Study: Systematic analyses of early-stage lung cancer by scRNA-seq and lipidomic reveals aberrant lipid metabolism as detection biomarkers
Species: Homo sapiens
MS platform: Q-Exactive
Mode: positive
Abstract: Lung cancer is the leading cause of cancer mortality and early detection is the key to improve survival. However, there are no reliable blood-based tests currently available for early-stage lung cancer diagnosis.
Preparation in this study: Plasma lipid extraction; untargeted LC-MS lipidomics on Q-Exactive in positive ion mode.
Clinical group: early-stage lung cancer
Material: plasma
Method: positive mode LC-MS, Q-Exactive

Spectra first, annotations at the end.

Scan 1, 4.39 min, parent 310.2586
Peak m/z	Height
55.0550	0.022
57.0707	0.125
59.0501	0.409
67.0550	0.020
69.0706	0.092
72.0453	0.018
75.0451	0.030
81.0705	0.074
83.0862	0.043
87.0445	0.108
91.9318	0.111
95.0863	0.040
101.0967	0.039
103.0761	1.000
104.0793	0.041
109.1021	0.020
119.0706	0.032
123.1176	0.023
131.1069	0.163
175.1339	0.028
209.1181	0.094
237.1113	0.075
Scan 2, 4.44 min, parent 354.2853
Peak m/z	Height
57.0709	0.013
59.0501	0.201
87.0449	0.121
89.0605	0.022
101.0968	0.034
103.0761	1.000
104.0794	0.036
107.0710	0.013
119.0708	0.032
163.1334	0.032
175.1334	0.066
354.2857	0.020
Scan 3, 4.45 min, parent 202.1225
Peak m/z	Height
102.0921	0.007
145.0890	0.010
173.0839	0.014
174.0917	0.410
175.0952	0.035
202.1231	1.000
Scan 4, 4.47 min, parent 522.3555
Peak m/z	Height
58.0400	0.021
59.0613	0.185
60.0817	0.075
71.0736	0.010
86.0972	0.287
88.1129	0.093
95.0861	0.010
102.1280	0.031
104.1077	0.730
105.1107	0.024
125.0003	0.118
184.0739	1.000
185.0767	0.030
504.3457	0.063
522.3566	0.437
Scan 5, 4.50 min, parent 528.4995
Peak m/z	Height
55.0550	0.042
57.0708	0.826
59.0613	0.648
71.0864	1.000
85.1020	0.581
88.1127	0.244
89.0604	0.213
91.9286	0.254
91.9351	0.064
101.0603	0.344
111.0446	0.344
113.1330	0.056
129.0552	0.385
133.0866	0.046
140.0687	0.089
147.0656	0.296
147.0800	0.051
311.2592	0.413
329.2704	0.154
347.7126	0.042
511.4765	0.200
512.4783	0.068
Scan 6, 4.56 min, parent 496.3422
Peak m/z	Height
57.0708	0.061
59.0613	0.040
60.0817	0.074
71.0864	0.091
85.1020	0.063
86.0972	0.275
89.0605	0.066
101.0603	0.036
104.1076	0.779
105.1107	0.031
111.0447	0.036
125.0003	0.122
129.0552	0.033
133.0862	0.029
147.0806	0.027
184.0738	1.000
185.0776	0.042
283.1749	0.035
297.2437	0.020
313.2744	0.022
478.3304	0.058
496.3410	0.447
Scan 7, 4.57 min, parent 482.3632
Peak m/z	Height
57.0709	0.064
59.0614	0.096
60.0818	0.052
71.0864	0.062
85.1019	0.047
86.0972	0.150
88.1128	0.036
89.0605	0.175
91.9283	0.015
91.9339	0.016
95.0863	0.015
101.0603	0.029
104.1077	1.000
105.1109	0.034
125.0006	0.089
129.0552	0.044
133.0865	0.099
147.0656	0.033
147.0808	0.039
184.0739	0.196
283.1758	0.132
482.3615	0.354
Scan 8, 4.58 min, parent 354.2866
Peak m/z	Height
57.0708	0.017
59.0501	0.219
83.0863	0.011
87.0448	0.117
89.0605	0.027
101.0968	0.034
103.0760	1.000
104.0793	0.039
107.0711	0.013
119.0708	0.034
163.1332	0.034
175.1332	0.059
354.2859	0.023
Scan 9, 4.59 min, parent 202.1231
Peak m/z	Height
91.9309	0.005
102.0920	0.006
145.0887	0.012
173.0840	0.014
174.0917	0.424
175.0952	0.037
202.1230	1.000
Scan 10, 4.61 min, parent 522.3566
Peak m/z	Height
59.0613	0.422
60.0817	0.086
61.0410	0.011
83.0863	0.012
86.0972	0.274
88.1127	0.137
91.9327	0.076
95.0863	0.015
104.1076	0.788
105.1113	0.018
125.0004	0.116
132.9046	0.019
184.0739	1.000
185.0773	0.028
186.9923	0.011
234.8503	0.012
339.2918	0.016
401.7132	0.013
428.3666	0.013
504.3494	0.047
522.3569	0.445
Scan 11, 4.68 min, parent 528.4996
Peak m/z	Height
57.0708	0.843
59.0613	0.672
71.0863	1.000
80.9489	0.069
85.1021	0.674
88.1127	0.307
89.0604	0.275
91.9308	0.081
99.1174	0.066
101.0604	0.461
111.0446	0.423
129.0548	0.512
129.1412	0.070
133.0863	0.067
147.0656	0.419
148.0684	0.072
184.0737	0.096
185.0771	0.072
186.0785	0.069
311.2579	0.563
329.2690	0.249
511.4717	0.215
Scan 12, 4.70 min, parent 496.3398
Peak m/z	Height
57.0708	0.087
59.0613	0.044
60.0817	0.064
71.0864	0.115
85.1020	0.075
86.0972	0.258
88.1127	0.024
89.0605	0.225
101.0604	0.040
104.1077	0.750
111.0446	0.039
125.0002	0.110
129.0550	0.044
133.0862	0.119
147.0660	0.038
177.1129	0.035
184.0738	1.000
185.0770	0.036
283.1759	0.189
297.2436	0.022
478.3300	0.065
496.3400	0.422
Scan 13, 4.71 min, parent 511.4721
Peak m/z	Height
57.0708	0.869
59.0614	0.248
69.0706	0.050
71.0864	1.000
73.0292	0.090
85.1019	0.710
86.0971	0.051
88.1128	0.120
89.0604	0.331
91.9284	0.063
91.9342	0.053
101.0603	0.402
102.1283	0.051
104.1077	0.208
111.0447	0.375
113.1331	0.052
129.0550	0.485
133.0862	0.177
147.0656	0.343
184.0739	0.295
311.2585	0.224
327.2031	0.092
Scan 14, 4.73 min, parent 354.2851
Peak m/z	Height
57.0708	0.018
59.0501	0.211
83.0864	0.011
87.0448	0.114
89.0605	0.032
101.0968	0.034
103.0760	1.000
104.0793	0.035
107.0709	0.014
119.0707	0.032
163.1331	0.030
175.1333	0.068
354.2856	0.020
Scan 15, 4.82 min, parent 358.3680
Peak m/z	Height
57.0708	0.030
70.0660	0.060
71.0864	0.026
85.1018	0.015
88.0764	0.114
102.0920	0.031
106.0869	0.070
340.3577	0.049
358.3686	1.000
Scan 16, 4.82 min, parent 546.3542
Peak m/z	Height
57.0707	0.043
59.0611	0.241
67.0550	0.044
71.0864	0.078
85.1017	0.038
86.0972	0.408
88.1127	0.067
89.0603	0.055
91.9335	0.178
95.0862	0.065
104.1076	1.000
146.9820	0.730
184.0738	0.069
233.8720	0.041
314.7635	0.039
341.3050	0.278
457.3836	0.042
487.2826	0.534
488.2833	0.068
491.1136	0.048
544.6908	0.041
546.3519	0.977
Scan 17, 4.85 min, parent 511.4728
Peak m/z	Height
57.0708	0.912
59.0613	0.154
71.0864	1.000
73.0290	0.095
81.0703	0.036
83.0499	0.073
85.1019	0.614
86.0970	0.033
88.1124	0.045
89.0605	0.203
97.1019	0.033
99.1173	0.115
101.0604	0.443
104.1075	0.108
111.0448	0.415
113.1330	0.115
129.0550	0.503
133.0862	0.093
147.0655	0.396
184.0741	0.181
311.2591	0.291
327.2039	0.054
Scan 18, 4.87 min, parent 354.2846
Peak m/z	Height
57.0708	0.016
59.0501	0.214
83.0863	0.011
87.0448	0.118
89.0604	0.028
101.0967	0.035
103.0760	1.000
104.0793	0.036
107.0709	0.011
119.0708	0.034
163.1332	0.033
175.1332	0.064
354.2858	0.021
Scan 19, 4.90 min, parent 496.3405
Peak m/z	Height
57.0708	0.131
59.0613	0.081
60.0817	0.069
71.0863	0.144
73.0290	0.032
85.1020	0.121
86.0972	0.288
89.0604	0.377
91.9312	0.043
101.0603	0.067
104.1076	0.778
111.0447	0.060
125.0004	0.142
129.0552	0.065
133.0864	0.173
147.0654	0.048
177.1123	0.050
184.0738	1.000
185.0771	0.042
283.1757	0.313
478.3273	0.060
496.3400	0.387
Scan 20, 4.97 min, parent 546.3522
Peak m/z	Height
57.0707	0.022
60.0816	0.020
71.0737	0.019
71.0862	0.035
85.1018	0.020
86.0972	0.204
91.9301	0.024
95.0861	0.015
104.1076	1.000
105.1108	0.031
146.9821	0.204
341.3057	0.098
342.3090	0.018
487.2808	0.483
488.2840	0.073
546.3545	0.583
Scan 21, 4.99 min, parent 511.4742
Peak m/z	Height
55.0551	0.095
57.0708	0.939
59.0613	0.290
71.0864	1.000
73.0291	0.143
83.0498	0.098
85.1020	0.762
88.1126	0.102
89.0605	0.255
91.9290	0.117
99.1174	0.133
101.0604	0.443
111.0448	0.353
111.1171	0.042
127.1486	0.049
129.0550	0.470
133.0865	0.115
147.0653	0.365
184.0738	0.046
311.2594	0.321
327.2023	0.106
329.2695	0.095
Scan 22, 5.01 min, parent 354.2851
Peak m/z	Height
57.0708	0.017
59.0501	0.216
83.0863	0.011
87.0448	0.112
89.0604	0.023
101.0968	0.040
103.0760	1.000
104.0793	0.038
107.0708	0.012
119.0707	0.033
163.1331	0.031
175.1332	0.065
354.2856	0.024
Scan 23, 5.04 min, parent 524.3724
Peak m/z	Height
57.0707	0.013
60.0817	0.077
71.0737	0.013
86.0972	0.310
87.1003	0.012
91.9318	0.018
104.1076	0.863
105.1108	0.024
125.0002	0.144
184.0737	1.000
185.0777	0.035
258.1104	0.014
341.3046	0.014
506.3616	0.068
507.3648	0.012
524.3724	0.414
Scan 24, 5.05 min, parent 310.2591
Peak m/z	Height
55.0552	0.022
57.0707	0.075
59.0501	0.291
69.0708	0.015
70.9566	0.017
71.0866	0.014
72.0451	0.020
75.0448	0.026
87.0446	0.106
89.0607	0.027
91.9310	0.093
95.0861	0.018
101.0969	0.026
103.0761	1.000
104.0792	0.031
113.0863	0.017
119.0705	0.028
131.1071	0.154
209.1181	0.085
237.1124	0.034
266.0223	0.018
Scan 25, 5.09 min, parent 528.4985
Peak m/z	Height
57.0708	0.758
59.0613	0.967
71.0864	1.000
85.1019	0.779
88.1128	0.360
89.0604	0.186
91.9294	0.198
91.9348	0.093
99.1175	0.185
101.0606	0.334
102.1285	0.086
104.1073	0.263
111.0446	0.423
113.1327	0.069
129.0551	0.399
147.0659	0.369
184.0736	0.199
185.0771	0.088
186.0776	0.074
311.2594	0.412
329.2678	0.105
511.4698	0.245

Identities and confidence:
1 (310.2586): Ion C15H36NO5+, likely [M+NH4]+ of C15H32O5; structure open. Class: Organooxygen compounds.
Candidates for C15H32O5 [M+NH4]+, with the chance of each: 0.19 CCCCOCCOCCOCOCCOCCCC (in silico); 0.81 not listed
2 (354.2853): Assigned ions: 103.0761 C5H11O2+, 87.0449 C4H7O2+, 59.0501 C3H7O+. Ion C17H40NO6+, likely [M+NH4]+ of C17H36O6; structure open. Class: Organooxygen compounds.
Candidates for C17H36O6 [M+NH4]+, with the chance of each: 0.42 CCCCOCCOCCOCOCCOCCOCCCC; 0.58 not listed
3 (202.1225): Ion formula C13H16NO+; adduct and structure open. Class: Quinolines and derivatives.
4 (522.3555): [M+H]+ of LPC 18:1, C26H52NO7P (rule-based lipid annotation).
5 (528.4995): Fragment formulas: 129.0552 C6H9O3+, 85.1020 C6H13+, 71.0864 C5H11+, 57.0708 C4H9+. Ion formula C32H66NO4+; adduct and structure open.
6 (496.3422): Main product ions: 184.0738 C5H15NO4P+, 104.1076 C5H14NO+, 86.0972 C5H12N+. [M+H]+ of LPC 16:0, C24H50NO7P (rule-based lipid annotation).
7 (482.3632): [M+H]+ of C24H52NO6P. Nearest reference: LPC O-16:0; the fit is partial.
8 (354.2866): Assigned ions: 175.1332 C9H19O3+, 103.0760 C5H11O2+, 87.0448 C4H7O2+, 59.0501 C3H7O+. Ion C17H40NO6+, likely [M+NH4]+ of C17H36O6; structure open. Class: Organooxygen compounds.
Candidates for C17H36O6 [M+NH4]+, with the chance of each: 0.42 CCCCOCCOCCOCOCCOCCOCCCC; 0.58 not listed
9 (202.1231): Ion formula C13H16NO+; adduct and structure open. Class: Quinolines and derivatives.
10 (522.3566): LPC 18:1, C26H52NO7P, [M+H]+; lysophosphatidylcholine by its class-specific fragments.
11 (528.4996): Ion formula C32H66NO4+; adduct and structure open.
12 (496.3398): [M+H]+ of LPC 16:0, C24H50NO7P (rule-based lipid annotation).
13 (511.4721): Ion formula C32H63O4+; adduct and structure open. Class: Fatty Acyls.
14 (354.2851): Fragments: 175.1333 C9H19O3+, 103.0760 C5H11O2+, 87.0448 C4H7O2+, 59.0501 C3H7O+. Ion C17H40NO6+, likely [M+NH4]+ of C17H36O6; structure open. Class: Organooxygen compounds.
Candidates for C17H36O6 [M+NH4]+, with the chance of each: 0.42 CCCCOCCOCCOCOCCOCCOCCCC; 0.58 not listed
15 (358.3680): Ion formula C22H48NO2+; adduct and structure open.
16 (546.3542): Peaks explained: 487.2826 C23H45NaO7P+, 341.3050 C21H41O3+, 146.9820 C2H5NaO4P+, 104.1076 C5H14NO+, 86.0972 C5H12N+, 71.0864 C5H11+. [M+Na]+ of C26H54NO7P. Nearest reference: LPC 18:0; the fit is partial. Belongs to lysophosphatidylcholine.
17 (511.4728): Ion formula C32H63O4+; adduct and structure open. Class: Fatty Acyls.
18 (354.2846): Ion C17H40NO6+, likely [M+NH4]+ of C17H36O6; structure open. Class: Organooxygen compounds.
Candidates for C17H36O6 [M+NH4]+, with the chance of each: 0.42 CCCCOCCOCCOCOCCOCCOCCCC; 0.58 not listed
19 (496.3405): Fragments are those of a lysophosphatidylcholine. Mass fits LPC 16:0, C24H50NO7P, as [M+H]+. Branching and the place of the chain on the backbone are not determined.
20 (546.3522): Ion formula C26H54NNaO7P+; adduct and structure open. Class: Glycerophospholipids.
21 (511.4742): Ion formula C32H63O4+; adduct and structure open. Class: Fatty Acyls.
22 (354.2851): Ion C17H40NO6+, likely [M+NH4]+ of C17H36O6; structure open. Class: Organooxygen compounds.
Candidates for C17H36O6 [M+NH4]+, with the chance of each: 0.42 CCCCOCCOCCOCOCCOCCOCCCC; 0.58 not listed
23 (524.3724): lysophosphatidylcholine; LPC 18:0; C26H54NO7P; [M+H]+.
24 (310.2591): Ion C15H36NO5+, likely [M+NH4]+ of C15H32O5; structure open. Class: Organooxygen compounds.
Candidates for C15H32O5 [M+NH4]+, with the chance of each: 0.19 CCCCOCCOCCOCOCCOCCCC (in silico); 0.81 not listed
25 (528.4985): Ion formula C32H66NO4+; adduct and structure open.
